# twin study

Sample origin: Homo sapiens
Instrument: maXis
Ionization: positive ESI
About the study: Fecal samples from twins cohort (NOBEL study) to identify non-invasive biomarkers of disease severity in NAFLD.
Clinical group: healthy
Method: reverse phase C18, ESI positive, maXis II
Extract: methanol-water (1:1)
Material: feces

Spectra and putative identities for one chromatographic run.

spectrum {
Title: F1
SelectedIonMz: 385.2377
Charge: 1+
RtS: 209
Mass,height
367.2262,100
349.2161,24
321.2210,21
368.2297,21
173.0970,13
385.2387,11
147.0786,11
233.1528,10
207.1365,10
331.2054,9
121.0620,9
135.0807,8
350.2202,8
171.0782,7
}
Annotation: The ion is C24H33O4+. Estimated probability 0.99.
Peak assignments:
  m/z 135.0807 C9H11O+
  m/z 207.1365 C13H19O2+
  m/z 233.1528 C15H21O2+
  m/z 321.2210 C23H29O+
  m/z 331.2054 C24H27O+
  m/z 349.2161 C24H29O2+
  m/z 367.2262 C24H31O3+
  m/z 385.2387 precursor
Candidates, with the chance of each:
  Dehydrocholic acid, CC(CCC(=O)O)C1CCC2C3C(=O)CC4CC(=O)CCC4(C)C3CC(=O)C12C as [M+H-H2O]+ 7%
  CC12CCC(=O)CC1(O)C1CC1C1C2CCC2(C)C1C1CC1C21CCC(=O)O1 as [M+H]+ 3%
  not listed 90%

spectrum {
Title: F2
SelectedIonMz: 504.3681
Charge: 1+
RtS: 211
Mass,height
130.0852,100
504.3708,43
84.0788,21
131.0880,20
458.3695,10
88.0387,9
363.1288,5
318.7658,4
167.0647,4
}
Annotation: The ion is C30H50NO5+. Estimated probability 0.93.
Peak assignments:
  m/z 88.0387 C3H6NO2+
  m/z 130.0852 C6H12NO2+
  m/z 504.3708 precursor
Candidates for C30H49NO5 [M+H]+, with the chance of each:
  CC(CCC(=O)N1CCCC(C(=O)O)C1)C1CCC2C3C(O)CC4CC(O)CCC4(C)C3CCC12C 14%
  not listed 86%

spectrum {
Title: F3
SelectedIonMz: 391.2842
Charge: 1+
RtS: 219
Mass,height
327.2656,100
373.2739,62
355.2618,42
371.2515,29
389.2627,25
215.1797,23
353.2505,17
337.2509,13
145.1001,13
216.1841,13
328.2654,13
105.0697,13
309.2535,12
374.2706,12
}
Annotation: The ion is C24H39O4+. Estimated probability 0.99.
Peak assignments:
  m/z 105.0697 C8H9+
  m/z 145.1001 C11H13+
  m/z 327.2656 C23H35O+
  m/z 337.2509 C24H33O+
  m/z 355.2618 C24H35O2+
  m/z 373.2739 C24H37O3+

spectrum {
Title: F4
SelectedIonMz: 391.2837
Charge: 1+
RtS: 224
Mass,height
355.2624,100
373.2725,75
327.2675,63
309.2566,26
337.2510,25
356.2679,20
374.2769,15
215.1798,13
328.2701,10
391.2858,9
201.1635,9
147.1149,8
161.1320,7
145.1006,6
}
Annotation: C24H38O4, [M+H]+: 12-Ketolithocholic acid or an isomer (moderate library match). CC(CCC(=O)O)C1CCC2C3CCC4CC(O)CCC4(C)C3CC(=O)C12C.
Peak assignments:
  m/z 145.1006 C11H13+
  m/z 161.1320 C12H17+
  m/z 201.1635 C15H21+
  m/z 309.2566 C23H33+
  m/z 327.2675 C23H35O+
  m/z 337.2510 C24H33O+
  m/z 355.2624 C24H35O2+
  m/z 373.2725 C24H37O3+
  m/z 391.2858 precursor

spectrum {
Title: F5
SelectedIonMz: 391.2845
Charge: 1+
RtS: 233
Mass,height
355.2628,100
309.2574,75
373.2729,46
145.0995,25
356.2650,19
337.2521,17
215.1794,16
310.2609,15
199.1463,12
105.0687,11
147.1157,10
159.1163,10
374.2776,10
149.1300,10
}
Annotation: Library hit: 12-Ketolithocholic acid; C24H38O4; [M+H]+; CC(CCC(=O)O)C1CCC2C3CCC4CC(O)CCC4(C)C3CC(=O)C12C.
Peak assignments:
  m/z 105.0687 C8H9+
  m/z 147.1157 C11H15+
  m/z 159.1163 C12H15+
  m/z 215.1794 C16H23+
  m/z 309.2574 C23H33+
  m/z 337.2521 C24H33O+
  m/z 355.2628 C24H35O2+
  m/z 373.2729 C24H37O3+

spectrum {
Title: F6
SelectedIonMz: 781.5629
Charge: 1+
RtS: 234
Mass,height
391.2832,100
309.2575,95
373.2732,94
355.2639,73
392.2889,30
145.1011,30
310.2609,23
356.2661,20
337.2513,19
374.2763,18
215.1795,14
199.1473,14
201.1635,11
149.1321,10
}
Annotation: The ion is C48H77O8+. Likely class: Steroids and steroid derivatives. Estimated probability 1.00.
Peak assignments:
  m/z 145.1011 C11H13+
  m/z 149.1321 C11H17+
  m/z 199.1473 C15H19+
  m/z 201.1635 C15H21+
  m/z 215.1795 C16H23+
  m/z 309.2575 C23H33+
  m/z 337.2513 C24H33O+
  m/z 373.2732 C24H37O3+
  m/z 391.2832 C24H39O4+

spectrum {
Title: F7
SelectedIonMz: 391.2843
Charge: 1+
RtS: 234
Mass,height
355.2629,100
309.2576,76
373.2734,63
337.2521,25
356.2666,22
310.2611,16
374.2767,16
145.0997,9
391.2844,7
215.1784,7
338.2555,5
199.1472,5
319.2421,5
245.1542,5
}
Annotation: [M+H]+ of 12-Ketolithocholic acid (C24H38O4); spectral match. C1CC2C(CC(=O)C3(C)C(C(C)CCC(=O)O)CCC23)C2(C)CCC(O)CC12.
Peak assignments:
  m/z 145.0997 C11H13+
  m/z 199.1472 C15H19+
  m/z 215.1784 C16H23+
  m/z 309.2576 C23H33+
  m/z 319.2421 C24H31+
  m/z 337.2521 C24H33O+
  m/z 355.2629 C24H35O2+
  m/z 373.2734 C24H37O3+
  m/z 391.2844 precursor

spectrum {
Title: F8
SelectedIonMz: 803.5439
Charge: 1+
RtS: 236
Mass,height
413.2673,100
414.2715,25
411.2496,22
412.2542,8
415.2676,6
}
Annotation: The ion is C48H76NaO8+. Estimated probability 1.00.
Peak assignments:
  m/z 413.2673 C26H37O4+
  m/z 415.2676 C22H39O7+

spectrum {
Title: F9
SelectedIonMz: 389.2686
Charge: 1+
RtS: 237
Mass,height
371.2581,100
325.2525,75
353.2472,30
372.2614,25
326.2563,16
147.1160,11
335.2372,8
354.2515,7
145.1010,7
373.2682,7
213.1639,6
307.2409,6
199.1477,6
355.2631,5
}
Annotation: The ion is C24H37O4+. Estimated probability 1.00.
Peak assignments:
  m/z 145.1010 C11H13+
  m/z 147.1160 C11H15+
  m/z 199.1477 C15H19+
  m/z 213.1639 C16H21+
  m/z 307.2409 C23H31+
  m/z 325.2525 C23H33O+
  m/z 353.2472 C24H33O2+
  m/z 371.2581 C24H35O3+

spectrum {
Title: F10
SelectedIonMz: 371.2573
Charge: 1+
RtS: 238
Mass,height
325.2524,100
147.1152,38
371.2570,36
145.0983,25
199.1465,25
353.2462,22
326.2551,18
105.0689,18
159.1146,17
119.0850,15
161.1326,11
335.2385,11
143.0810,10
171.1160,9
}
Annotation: The ion is C24H35O3+. Estimated probability 1.00.
Peak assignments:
  m/z 105.0689 C8H9+
  m/z 119.0850 C9H11+
  m/z 161.1326 C12H17+
  m/z 171.1160 C13H15+
  m/z 199.1465 C15H19+
  m/z 325.2524 C23H33O+
  m/z 353.2462 C24H33O2+
  m/z 371.2570 precursor
Candidates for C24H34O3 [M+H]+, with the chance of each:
  CC(CCC(=O)O)C1CCC2C3C=CC4C=CCCC4(C)C3CC(=O)C12C (in silico) 10%
  3-Oxo-5beta-chola-8(14),11-dien-24-oic Acid, CC(CCC(=O)O)C1CCC2=C3CCC4CC(=O)CCC4(C)C3C=CC21C 4%
  not listed 86%

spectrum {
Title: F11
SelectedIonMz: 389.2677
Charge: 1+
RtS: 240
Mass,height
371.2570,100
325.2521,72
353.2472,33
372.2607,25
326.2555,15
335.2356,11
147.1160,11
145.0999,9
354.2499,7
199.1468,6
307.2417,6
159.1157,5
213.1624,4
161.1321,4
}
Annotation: The ion is C24H37O4+. Estimated probability 1.00.
Peak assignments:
  m/z 145.0999 C11H13+
  m/z 147.1160 C11H15+
  m/z 159.1157 C12H15+
  m/z 161.1321 C12H17+
  m/z 199.1468 C15H19+
  m/z 213.1624 C16H21+
  m/z 307.2417 C23H31+
  m/z 325.2521 C23H33O+
  m/z 335.2356 C24H31O+
  m/z 353.2472 C24H33O2+
  m/z 371.2570 C24H35O3+

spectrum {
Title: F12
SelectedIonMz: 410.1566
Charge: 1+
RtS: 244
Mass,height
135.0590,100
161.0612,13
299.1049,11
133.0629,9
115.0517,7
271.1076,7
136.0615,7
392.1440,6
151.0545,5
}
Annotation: The ion is C24H22F2NO3+. Estimated probability 0.99.
Peak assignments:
  m/z 135.0590 C9H8F+
  m/z 161.0612 C7H10FO3+
  m/z 299.1049 C21H15O2+
  m/z 392.1440 C24H20F2NO2+

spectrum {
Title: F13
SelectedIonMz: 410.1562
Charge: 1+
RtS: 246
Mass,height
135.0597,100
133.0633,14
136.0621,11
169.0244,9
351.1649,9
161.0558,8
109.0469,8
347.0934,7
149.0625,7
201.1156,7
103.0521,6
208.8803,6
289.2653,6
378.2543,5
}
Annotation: The ion is C24H22F2NO3+. Estimated probability 0.99.
Peak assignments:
  m/z 135.0597 C9H8F+

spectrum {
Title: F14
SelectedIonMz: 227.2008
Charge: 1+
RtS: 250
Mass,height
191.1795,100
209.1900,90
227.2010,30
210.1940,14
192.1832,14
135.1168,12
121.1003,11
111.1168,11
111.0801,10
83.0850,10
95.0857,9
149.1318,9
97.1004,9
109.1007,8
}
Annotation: The ion is C14H27O2+. Estimated probability 1.00.
Peak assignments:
  m/z 83.0850 C6H11+
  m/z 95.0857 C7H11+
  m/z 97.1004 C7H13+
  m/z 109.1007 C8H13+
  m/z 111.0801 C7H11O+
  m/z 111.1168 C8H15+
  m/z 121.1003 C9H13+
  m/z 149.1318 C11H17+
  m/z 191.1795 C14H23+
  m/z 209.1900 C14H25O+
  m/z 227.2010 precursor

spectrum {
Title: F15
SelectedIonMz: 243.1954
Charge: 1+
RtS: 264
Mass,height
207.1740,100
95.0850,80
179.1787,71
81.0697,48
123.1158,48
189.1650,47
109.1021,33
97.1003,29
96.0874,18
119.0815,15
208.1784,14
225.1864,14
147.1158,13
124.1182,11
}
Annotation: C14H27O3+; most likely C14H26O3 as [M+H]+. No structure assigned. Estimated probability 0.96.
Peak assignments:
  m/z 81.0697 C6H9+
  m/z 95.0850 C7H11+
  m/z 97.1003 C7H13+
  m/z 123.1158 C9H15+
  m/z 147.1158 C11H15+
  m/z 179.1787 C13H23+
  m/z 207.1740 C14H23O+

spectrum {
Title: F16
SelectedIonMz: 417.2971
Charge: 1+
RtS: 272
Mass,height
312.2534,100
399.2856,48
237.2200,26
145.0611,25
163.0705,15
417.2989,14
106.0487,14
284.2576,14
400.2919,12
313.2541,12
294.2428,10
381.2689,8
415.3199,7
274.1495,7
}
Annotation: C21H41N2O6+; most likely C21H40N2O6 as [M+H]+. No structure assigned. Likely class: Carboxylic acids and derivatives. Estimated probability 0.95.
Peak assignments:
  m/z 106.0487 C3H8NO3+
  m/z 145.0611 C5H9N2O3+
  m/z 163.0705 C5H11N2O4+
  m/z 237.2200 C16H29O+
  m/z 284.2576 C17H34NO2+
  m/z 294.2428 C18H32NO2+
  m/z 312.2534 C18H34NO3+
  m/z 399.2856 C21H39N2O5+
  m/z 417.2989 precursor
Candidates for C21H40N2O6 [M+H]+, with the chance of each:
  CCCCCCCCCCCCCC(O)CC(=O)NCC(=O)NC(CO)C(=O)O (in silico) 20%
  CC(C)CCCCCCCCCCC(O)CC(=O)NCC(=O)NC(CO)C(=O)O (in silico) 4%
  not listed 76%

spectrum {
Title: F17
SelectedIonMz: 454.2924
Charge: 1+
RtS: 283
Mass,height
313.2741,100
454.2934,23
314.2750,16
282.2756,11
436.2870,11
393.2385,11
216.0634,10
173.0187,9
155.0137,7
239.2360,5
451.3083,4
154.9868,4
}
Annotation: Fragments are those of a lysophosphatidylethanolamine. Mass fits LPE 16:0, C21H44NO7P, as [M+H]+.
Peak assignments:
  m/z 239.2360 C16H31O+
  m/z 393.2385 C19H38O6P+
  m/z 454.2934 precursor

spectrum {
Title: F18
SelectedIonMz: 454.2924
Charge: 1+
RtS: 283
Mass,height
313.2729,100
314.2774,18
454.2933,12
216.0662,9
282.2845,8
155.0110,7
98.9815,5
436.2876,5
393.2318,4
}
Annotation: Level 3: LPE 16:0 | C21H44NO7P | [M+H]+.
Peak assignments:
  m/z 313.2729 C19H37O3+
  m/z 454.2933 precursor

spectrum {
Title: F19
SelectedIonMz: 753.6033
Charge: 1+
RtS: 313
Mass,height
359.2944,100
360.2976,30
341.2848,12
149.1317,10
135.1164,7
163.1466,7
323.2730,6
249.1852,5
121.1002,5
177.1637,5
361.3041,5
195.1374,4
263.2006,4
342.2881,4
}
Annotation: The ion is C48H81O6+. Estimated probability 1.00.
Peak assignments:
  m/z 121.1002 C9H13+
  m/z 135.1164 C10H15+
  m/z 149.1317 C11H17+
  m/z 163.1466 C12H19+
  m/z 177.1637 C13H21+
  m/z 195.1374 C12H19O2+
  m/z 263.2006 C17H27O2+
  m/z 323.2730 C24H35+
  m/z 359.2944 C24H39O2+

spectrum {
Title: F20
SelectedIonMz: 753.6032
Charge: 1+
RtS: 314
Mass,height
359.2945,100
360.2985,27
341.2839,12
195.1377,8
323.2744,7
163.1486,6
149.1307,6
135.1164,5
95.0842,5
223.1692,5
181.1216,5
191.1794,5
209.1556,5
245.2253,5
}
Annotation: The ion is C48H81O6+. Estimated probability 1.00.
Peak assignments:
  m/z 95.0842 C7H11+
  m/z 135.1164 C10H15+
  m/z 181.1216 C11H17O2+
  m/z 191.1794 C14H23+
  m/z 195.1377 C12H19O2+
  m/z 223.1692 C14H23O2+
  m/z 245.2253 C18H29+
  m/z 341.2839 C24H37O+
  m/z 359.2945 C24H39O2+

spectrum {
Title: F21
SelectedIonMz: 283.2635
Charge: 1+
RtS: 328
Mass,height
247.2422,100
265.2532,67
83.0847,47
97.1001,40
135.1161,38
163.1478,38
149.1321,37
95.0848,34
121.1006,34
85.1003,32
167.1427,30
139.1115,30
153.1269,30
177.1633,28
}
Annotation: The ion is C18H35O2+. Estimated probability 1.00.
Peak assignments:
  m/z 83.0847 C6H11+
  m/z 85.1003 C6H13+
  m/z 95.0848 C7H11+
  m/z 97.1001 C7H13+
  m/z 121.1006 C9H13+
  m/z 135.1161 C10H15+
  m/z 139.1115 C9H15O+
  m/z 149.1321 C11H17+
  m/z 153.1269 C10H17O+
  m/z 167.1427 C11H19O+
  m/z 247.2422 C18H31+

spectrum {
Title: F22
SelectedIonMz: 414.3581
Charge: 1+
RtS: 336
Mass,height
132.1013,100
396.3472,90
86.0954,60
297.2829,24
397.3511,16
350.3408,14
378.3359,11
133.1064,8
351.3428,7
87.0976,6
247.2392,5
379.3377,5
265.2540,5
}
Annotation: The ion is C24H48NO4+. Estimated probability 1.00.
Peak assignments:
  m/z 86.0954 C5H12N+
  m/z 132.1013 C6H14NO2+
  m/z 350.3408 C23H44NO+
  m/z 378.3359 C24H44NO2+
  m/z 396.3472 C24H46NO3+

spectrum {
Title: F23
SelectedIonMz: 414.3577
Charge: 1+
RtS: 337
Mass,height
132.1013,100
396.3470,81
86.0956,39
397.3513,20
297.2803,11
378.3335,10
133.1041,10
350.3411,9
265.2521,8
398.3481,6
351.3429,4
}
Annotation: The ion is C24H48NO4+. Likely class: Carboxylic acids and derivatives. Estimated probability 1.00.
Peak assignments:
  m/z 86.0956 C5H12N+
  m/z 132.1013 C6H14NO2+
  m/z 265.2521 C18H33O+
  m/z 350.3411 C23H44NO+
  m/z 378.3335 C24H44NO2+
  m/z 396.3470 C24H46NO3+

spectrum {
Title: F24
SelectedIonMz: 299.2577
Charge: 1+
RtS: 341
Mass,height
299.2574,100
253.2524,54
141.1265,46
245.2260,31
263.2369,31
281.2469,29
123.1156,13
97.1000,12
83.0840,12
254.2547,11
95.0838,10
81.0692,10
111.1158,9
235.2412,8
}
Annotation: The ion is C18H35O3+. Estimated probability 1.00.
Peak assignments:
  m/z 81.0692 C6H9+
  m/z 97.1000 C7H13+
  m/z 111.1158 C8H15+
  m/z 123.1156 C9H15+
  m/z 141.1265 C9H17O+
  m/z 235.2412 C17H31+
  m/z 245.2260 C18H29+
  m/z 253.2524 C17H33O+
  m/z 263.2369 C18H31O+
  m/z 281.2469 C18H33O2+
  m/z 299.2574 precursor

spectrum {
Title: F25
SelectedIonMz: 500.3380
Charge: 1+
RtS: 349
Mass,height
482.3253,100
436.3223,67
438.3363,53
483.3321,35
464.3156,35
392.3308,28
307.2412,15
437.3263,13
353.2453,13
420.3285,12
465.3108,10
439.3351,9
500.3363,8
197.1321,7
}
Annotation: The ion is C30H46NO5+. Estimated probability 0.97.
Peak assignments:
  m/z 197.1321 C15H17+
  m/z 307.2412 C23H31+
  m/z 353.2453 C24H33O2+
  m/z 392.3308 C28H42N+
  m/z 438.3363 C29H44NO2+
  m/z 464.3156 C30H42NO3+
  m/z 482.3253 C30H44NO4+
  m/z 483.3321 C30H45NO4+•
  m/z 500.3363 precursor

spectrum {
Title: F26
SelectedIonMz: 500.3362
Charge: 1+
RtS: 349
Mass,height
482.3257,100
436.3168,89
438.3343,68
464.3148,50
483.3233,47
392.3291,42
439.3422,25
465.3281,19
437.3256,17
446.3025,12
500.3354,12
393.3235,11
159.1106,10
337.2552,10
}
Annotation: The ion is C30H46NO5+. Estimated probability 0.97.
Peak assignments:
  m/z 392.3291 C28H42N+
  m/z 393.3235 C24H43NO3+•
  m/z 436.3168 C26H44O5+•
  m/z 438.3343 C29H44NO2+
  m/z 439.3422 C29H45NO2+•
  m/z 446.3025 C30H40NO2+
  m/z 464.3148 C30H42NO3+
  m/z 482.3257 C30H44NO4+
  m/z 500.3354 precursor

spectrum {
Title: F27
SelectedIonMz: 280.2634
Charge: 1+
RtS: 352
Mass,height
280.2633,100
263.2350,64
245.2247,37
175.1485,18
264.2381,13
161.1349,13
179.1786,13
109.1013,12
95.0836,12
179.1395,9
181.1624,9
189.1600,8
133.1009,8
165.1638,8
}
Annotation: The ion is C18H34NO+. Estimated probability 0.99.
Peak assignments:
  m/z 109.1013 C8H13+
  m/z 133.1009 C10H13+
  m/z 165.1638 C12H21+
  m/z 179.1786 C13H23+
  m/z 245.2247 C18H29+
  m/z 263.2350 C18H31O+
  m/z 280.2633 precursor

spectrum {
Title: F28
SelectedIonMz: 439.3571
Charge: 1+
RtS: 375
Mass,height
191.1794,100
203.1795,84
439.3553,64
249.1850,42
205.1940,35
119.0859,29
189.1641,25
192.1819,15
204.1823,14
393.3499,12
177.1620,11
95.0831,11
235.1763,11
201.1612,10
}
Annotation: The ion is C30H47O2+. Likely class: Prenol lipids. Estimated probability 1.00.
Peak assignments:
  m/z 119.0859 C9H11+
  m/z 191.1794 C14H23+
  m/z 203.1795 C15H23+
  m/z 205.1940 C15H25+
  m/z 249.1850 C16H25O2+
  m/z 393.3499 C29H45+
  m/z 439.3553 precursor

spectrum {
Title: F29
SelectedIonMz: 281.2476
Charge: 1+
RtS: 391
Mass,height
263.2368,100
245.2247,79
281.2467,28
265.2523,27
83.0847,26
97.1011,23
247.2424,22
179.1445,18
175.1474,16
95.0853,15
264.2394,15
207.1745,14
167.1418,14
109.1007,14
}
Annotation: The ion is C18H33O2+. Estimated probability 1.00.
Peak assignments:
  m/z 83.0847 C6H11+
  m/z 95.0853 C7H11+
  m/z 97.1011 C7H13+
  m/z 109.1007 C8H13+
  m/z 167.1418 C11H19O+
  m/z 207.1745 C14H23O+
  m/z 245.2247 C18H29+
  m/z 263.2368 C18H31O+
  m/z 281.2467 precursor

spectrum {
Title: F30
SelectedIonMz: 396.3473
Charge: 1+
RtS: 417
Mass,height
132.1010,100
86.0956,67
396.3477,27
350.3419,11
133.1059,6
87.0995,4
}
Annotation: FA 18:1 amide of leucine, C24H45NO3, [M+H]+ (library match).
Peak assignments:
  m/z 86.0956 C5H12N+
  m/z 132.1010 C6H14NO2+
  m/z 350.3419 C23H44NO+
  m/z 396.3477 precursor
